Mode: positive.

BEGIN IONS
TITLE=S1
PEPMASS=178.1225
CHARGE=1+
178.1227 100 C11H16NO+ precursor
119.0492 49 C8H7O+
150.0268 18
91.0543 16 C7H7+
120.0526 5
149.0233 5
105.0336 3 C7H5O+
151.0288 2
END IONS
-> Ion formula C11H16NO+; adduct and structure open. (p = 1.00). Observed at 542 s.
Ranked candidates for C11H16NO [M]+: trimethyl(phenacyl)azanium, C[N+](C)(C)CC(=O)c1ccccc1, p=0.51; none of these, p=0.49

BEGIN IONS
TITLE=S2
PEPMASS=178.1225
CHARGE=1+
178.1227 100 C11H16NO+ precursor
119.0492 50 C8H7O+
91.0543 16 C7H7+
150.0269 7
120.0525 6
149.0233 2
END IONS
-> Ion formula C11H16NO+; adduct and structure open. (p = 1.00). Observed at 554 s.
Ranked candidates for C11H16NO [M]+: trimethyl(phenacyl)azanium, C[N+](C)(C)CC(=O)c1ccccc1, p=0.51; none of these, p=0.49

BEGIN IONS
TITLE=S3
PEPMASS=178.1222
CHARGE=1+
178.1226 100 C11H16NO+ precursor
119.0492 52 C8H7O+
91.0543 15 C7H7+
137.0962 12 C9H13O+
161.0962 6 C11H13O+
150.0268 6
120.0525 5
133.1012 3 C10H13+
109.1012 2
95.0855 2
119.0856 2
105.0699 2
END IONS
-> Ion formula C11H16NO+; adduct and structure open. (p = 1.00). Observed at 559 s.
Ranked candidates for C11H16NO [M]+: trimethyl(phenacyl)azanium, C[N+](C)(C)CC(=O)c1ccccc1, p=0.15; (2-formylphenyl)methyl-trimethylazanium, C[N+](C)(C)Cc1ccccc1C=O, p=0.05; none of these, p=0.80

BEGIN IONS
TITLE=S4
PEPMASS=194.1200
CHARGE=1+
194.1175 100 C11H16NO2+ precursor
135.0440 58 C8H7O2+
89.0598 7
136.0475 7
107.0492 4 C7H7O+
135.1168 4 C10H15+
95.0855 4 C7H11+
93.0700 3 C7H9+
121.1011 3 C9H13+
107.0854 3 C8H11+
149.1324 3
133.0861 2
109.1013 2
END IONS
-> Ion formula C11H16NO2+; adduct and structure open. (p = 0.91). Observed at 571 s.

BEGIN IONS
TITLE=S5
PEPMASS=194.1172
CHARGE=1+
194.1176 100 C11H16NO2+ precursor
135.0440 55 C8H7O2+
135.1168 7 C10H15+
136.0474 6
107.0491 4 C7H7O+
107.0855 2 C8H11+
177.1284 2
121.1011 2
149.1325 2
93.0700 2
END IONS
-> Ion formula C11H16NO2+; adduct and structure open. (p = 0.99). Observed at 550 s.

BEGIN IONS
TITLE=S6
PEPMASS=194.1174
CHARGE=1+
194.1175 100 C11H16NO2+ precursor
135.0440 56 C8H7O2+
136.0473 6
139.0754 6 C8H11O2+
109.1012 5 C8H13+
111.0804 5 C7H11O+
135.1169 4 C10H15+
107.0492 4 C7H7O+
149.1326 4
95.0854 4 C7H11+
107.0856 3 C8H11+
93.0699 3 C7H9+
121.1011 3 C9H13+
99.0441 2 C5H7O2+
177.1276 2
167.1429 2
END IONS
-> Ion formula C11H16NO2+; adduct and structure open. (p = 1.00). Observed at 557 s.
Ranked candidates for C11H16NO2 [M]+: (4-carboxyphenyl)methyl-trimethylazanium, C[N+](C)(C)Cc1ccc(C(=O)O)cc1, p=0.09; C[N+](C)(C)CC(=O)c1ccc(O)cc1 (in silico), p=0.05; none of these, p=0.86

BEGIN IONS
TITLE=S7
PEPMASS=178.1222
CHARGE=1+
178.1227 100 C11H16NO+ precursor
119.0492 49 C8H7O+
91.0543 17 C7H7+
120.0525 6
150.0268 5
95.0856 3 C7H11+
109.0648 3 C7H9O+
119.0854 2 C9H11+
81.0702 2 C6H9+
161.1326 2
133.1013 2
123.0804 2
END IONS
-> Ion formula C11H16NO+; adduct and structure open. (p = 1.00). Observed at 565 s.

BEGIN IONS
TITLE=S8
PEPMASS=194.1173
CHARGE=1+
194.1175 100 C11H16NO2+ precursor
135.0440 57 C8H7O2+
136.0475 6
135.1167 4 C10H15+
107.0492 4 C7H7O+
149.1329 2
107.0855 2
140.0488 2
149.0529 2
END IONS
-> Ion formula C11H16NO2+; adduct and structure open. (p = 0.99). Observed at 542 s.

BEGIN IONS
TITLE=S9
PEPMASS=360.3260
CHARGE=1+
360.3261 100 C24H42NO+ precursor
114.1278 7 C7H16N+
135.0804 3 C9H11O+
342.3156 3 C24H40N+
200.1284 2
247.2056 2 C17H27O+
166.1222 2 C10H16NO+
95.0856 1 C7H11+
278.2472 1 C18H32NO+
126.1275 1 C8H16N+
248.2032 1
109.1013 1 C8H13+
172.9555 1
107.0857 1 C8H11+
133.1012 1 C10H13+
173.1323 1 C13H17+
113.1324 1 C8H17+
343.0719 1
123.1165 1 C9H15+
119.0854 1 C9H11+
343.1906 1
123.0803 1 C8H11O+
END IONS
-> C24H42NO+; most likely C24H41NO as [M+H]+. No structure assigned. Likely class: Benzene and substituted derivatives. (p = 0.82). Observed at 581 s.

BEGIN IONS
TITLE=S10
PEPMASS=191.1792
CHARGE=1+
135.1168 100 C10H15+
191.1794 30 C14H23+ precursor
121.1012 28 C9H13+
107.0856 22 C8H11+
83.0857 16 C6H11+
136.1202 14
149.1326 11 C11H17+
93.0699 9 C7H9+
119.0855 9 C9H11+
119.0492 9
109.1012 7 C8H13+
95.0855 5 C7H11+
91.0543 5 C7H7+
105.0700 5 C8H9+
122.1044 4
133.0649 4
133.1012 3
END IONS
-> Ion formula C14H23+; adduct and structure open. (p = 1.00). Observed at 568 s.

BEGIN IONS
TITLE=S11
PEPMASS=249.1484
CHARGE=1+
249.1487 100 C15H21O3+ precursor
147.0805 12 C10H11O+
193.0859 7 C11H13O3+
175.0755 5 C11H11O2+
119.0855 5 C9H11+
165.0911 4 C10H13O2+
231.1384 4 C15H19O2+
231.1743 2
107.0853 2 C8H11+
161.0423 2
175.0579 2
208.2057 2
133.1011 2 C10H13+
148.0837 2
147.1173 2 C11H15+
135.1167 2 C10H15+
91.0544 1 C7H7+
95.0856 1 C7H11+
109.1014 1 C8H13+
121.1012 1 C9H13+
93.0700 1 C7H9+
115.0754 1 C6H11O2+
END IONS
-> Ion formula C15H21O3+; adduct and structure open. (p = 1.00). Observed at 572 s.

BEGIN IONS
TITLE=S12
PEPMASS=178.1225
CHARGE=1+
178.1227 100 C11H16NO+ precursor
119.0492 47 C8H7O+
91.0543 15 C7H7+
120.0525 5
150.0267 3
161.1326 2
95.0857 2 C7H11+
119.0854 2
81.0702 2
88.0217 1
END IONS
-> Ion formula C11H16NO+; adduct and structure open. (p = 1.00). Observed at 579 s.

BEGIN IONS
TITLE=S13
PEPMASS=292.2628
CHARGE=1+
247.2056 100 C17H27O+
292.2638 77 C19H34NO+ precursor
177.1275 64 C12H17O+
163.1118 30 C11H15O+
248.2089 27
149.0965 13 C10H13O+
191.1430 10 C13H19O+
275.1650 10
98.9842 9
135.0805 8 C9H11O+
178.1307 8
274.2516 8 C19H32N+
95.0857 6 C7H11+
121.1013 6 C9H13+
121.0651 5 C8H9O+
274.1871 5
107.0857 5 C8H11+
251.1443 5
233.1542 5
123.0806 4 C8H11O+
164.1159 4
93.0702 4 C7H9+
END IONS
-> Ion formula C19H34NO+; adduct and structure open. (p = 1.00). Observed at 544 s.

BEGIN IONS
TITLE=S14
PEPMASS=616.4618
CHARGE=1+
117.0912 100 C6H13O2+
175.1331 58 C9H19O3+
115.0753 20 C6H11O2+
233.1740 7 C12H25O4+
140.0694 6
117.0546 6 C5H9O3+
101.0964 5 C6H13O+
304.8857 5
227.2804 4
186.9485 4
77.0928 4
END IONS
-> [M+NH4]+ of C30H62O11: PPG (10), CC(O)COC(C)COC(C)COC(C)COC(C)COC(C)COC(C)COC(C)COC(C)COC(C)CO, or an isomer much like it. Likely class: Organooxygen compounds. (p = 0.92). Observed at 546 s.
Ranked candidates for C30H62O11 [M+NH4]+: PPG (10), CC(O)COC(C)COC(C)COC(C)COC(C)COC(C)COC(C)COC(C)COC(C)COC(C)CO, p=0.47; CC(O)COC(C)COC(C)COC(C)COC(C)COCC(C)OCC(C)OCC(C)OCC(C)OCC(C)O, p=0.10; none of these, p=0.43

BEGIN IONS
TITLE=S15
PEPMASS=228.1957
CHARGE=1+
95.0855 100 C7H11+
175.1481 69 C13H19+
109.1012 68 C8H13+
81.0701 45 C6H9+
83.0857 41 C6H11+
97.1012 31 C7H13+
193.1587 29 C13H21O+
133.1012 20 C10H13+
119.0855 19 C9H11+
93.0699 13 C7H9+
147.1168 13 C11H15+
228.1959 12 C13H26NO2+ precursor
176.1515 12
151.1482 11 C11H19+
111.0804 11 C7H11O+
97.0648 10 C6H9O+
137.0961 10
123.1167 9 C9H15+
211.1693 9 C13H23O2+
107.0856 8 C8H11+
96.0889 8
121.1011 7 C9H13+
END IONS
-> Ion formula C13H26NO2+; adduct and structure open. Likely class: Fatty Acyls. (p = 1.00). Observed at 576 s.

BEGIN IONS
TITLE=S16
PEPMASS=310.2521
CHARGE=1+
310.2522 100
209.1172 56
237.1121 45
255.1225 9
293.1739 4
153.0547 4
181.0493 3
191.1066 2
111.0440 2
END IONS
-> No confident match or formula. Observed at 550 s.

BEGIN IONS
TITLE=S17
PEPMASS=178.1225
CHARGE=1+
178.1226 100 C11H16NO+ precursor
119.0492 48 C8H7O+
91.0543 15 C7H7+
120.0525 5
150.0266 4
95.0855 2 C7H11+
109.1010 2 C8H13+
119.0855 2
END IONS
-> Ion formula C11H16NO+; adduct and structure open. (p = 1.00). Observed at 571 s.

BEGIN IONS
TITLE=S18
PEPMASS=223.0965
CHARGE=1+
149.0234 100 C8H5O3+
177.0546 21 C10H9O3+
150.0268 11
165.0548 5 C9H9O3+
93.0699 5 C7H9+
121.0647 3
147.1167 3
END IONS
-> C12H14O4, seen as [M+H]+; assigned to Diethyl phthalate, CCOC(=O)c1ccccc1C(=O)OCC. (p = 0.91). Observed at 547 s.
Ranked candidates for C12H14O4 [M+H]+: Diethyl phthalate, CCOC(=O)c1ccccc1C(=O)OCC, p=0.91; none of these, p=0.09

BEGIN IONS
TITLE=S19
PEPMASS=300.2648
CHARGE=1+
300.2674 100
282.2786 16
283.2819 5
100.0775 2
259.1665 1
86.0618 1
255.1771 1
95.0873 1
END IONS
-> No confident match or formula. Observed at 583 s.

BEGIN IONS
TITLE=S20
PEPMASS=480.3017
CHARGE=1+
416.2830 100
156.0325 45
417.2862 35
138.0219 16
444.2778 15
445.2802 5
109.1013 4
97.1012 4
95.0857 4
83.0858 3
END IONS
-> No confident match or formula. Observed at 547 s.

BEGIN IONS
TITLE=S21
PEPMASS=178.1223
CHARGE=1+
178.1226 100 C11H16NO+ precursor
119.0492 50 C8H7O+
91.0543 15 C7H7+
150.0268 9
120.0526 6
151.0754 3
149.0234 2
105.0337 2 C7H5O+
123.0441 2
151.0284 2
END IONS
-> Ion formula C11H16NO+; adduct and structure open. (p = 1.00). Observed at 548 s.
Ranked candidates for C11H16NO [M]+: trimethyl(phenacyl)azanium, C[N+](C)(C)CC(=O)c1ccccc1, p=0.51; none of these, p=0.49

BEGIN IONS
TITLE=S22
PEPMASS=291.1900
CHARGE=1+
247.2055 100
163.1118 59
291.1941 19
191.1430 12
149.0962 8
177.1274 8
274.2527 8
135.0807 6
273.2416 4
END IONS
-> Not annotated. Observed at 549 s.

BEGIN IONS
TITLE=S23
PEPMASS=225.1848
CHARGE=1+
137.0961 100 C9H13O+
109.1012 95 C8H13+
109.0648 54 C7H9O+
123.0804 38 C8H11O+
95.0855 33 C7H11+
151.1118 32 C10H15O+
81.0701 24 C6H9+
123.1168 20 C9H15+
207.1745 16 C14H23O+
95.0492 16 C6H7O+
189.1638 13 C14H21+
138.0994 12
111.0803 11 C7H11O+
110.1045 11
107.0856 10 C8H11+
179.1795 9 C13H23+
149.1326 9 C11H17+
225.1834 9 C14H25O2+ precursor
121.1011 8 C9H13+
133.1011 8
97.1012 8 C7H13+
97.0648 7 C6H9O+
END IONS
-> Ion formula C14H25O2+; adduct and structure open. (p = 1.00). Observed at 569 s.

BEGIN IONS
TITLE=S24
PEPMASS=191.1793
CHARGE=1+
135.1168 100 C10H15+
121.1012 29 C9H13+
191.1794 29 C14H23+ precursor
107.0855 22 C8H11+
83.0857 16 C6H11+
136.1201 15
149.1326 11 C11H17+
119.0855 10 C9H11+
93.0699 8 C7H9+
109.1012 6 C8H13+
95.0856 4 C7H11+
91.0542 4
105.0699 4
122.1043 3
END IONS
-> Ion formula C14H23+; adduct and structure open. (p = 1.00). Observed at 563 s.

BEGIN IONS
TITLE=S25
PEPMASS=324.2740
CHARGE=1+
173.1537 100 C10H21O2+
115.1118 83 C7H15O+
307.2473 45 C16H35O5+
117.0910 40 C6H13O2+
308.2507 14
174.1571 13
155.1066 11 C9H15O2+
116.1151 8
175.1327 6 C9H19O3+
97.1014 6 C7H13+
101.0960 6 C6H13O+
231.1953 4
95.0855 4
193.1436 3
87.0442 3
END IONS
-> C16H38NO5+; most likely C16H34O5 as [M+NH4]+. No structure assigned. (p = 0.97). Observed at 543 s.
Ranked candidates for C16H34O5 [M+NH4]+: CCCCOCC(C)OCC(C)OCC(C)OCC(C)O, p=0.45; 3-[3-[3-(3-butoxypropoxy)propoxy]propoxy]propan-1-ol, CCCCOCCCOCCCOCCCOCCCO, p=0.16; 2-[2-[2-(2-butoxypropoxy)propoxy]propoxy]propan-1-ol, CCCCOC(C)COC(C)COC(C)COC(C)CO, p=0.04; none of these, p=0.35

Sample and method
Source given for the study: environmental samples
MS platform: Q Exactive
Preparation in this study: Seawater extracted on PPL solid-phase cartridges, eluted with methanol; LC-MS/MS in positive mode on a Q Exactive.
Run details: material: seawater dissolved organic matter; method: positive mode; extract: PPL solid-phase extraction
Project: Marine DOM Hawaii K-Bay Survey
Tags: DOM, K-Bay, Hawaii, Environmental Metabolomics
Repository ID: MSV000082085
